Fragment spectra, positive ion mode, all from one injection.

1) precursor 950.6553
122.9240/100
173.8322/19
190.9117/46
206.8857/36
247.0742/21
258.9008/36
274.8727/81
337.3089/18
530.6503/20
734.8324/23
Not annotated. Elutes at 1.6 min.

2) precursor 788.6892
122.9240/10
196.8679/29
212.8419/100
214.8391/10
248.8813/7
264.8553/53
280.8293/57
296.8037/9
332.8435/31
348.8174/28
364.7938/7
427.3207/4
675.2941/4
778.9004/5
Unknown. Elutes at 1.6 min.

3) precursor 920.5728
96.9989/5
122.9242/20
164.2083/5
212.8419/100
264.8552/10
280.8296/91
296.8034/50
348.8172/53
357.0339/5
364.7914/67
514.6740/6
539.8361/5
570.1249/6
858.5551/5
No annotation. Elutes at 1.6 min.

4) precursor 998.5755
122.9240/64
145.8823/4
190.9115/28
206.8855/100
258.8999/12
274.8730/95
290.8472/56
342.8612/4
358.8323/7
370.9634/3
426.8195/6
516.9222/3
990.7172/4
No annotation. Elutes at 1.6 min.

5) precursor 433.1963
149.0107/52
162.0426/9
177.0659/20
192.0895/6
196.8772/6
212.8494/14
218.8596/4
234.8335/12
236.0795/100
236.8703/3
Not annotated. Elutes at 1.6 min.

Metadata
Organism or sample type: Sorghum bicolor
Instrument: Orbitrap Fusion
Preparation in this study: Roots ground under dry ice, methanol-chloroform-water extraction, polar phase concentrated 5x; Acquity HSS T3 UPLC, water/acetonitrile with formic acid, Orbitrap Fusion, positive ESI, data-dependent HCD MS2.
Study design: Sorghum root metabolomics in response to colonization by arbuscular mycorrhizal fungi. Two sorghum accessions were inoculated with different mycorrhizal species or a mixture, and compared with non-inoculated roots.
Sample: method: HSS T3 reversed-phase LC, positive ESI, Orbitrap Fusion; material: root; strain: accession PI56
Data set: Sorghum Root Metabolomics
Accession: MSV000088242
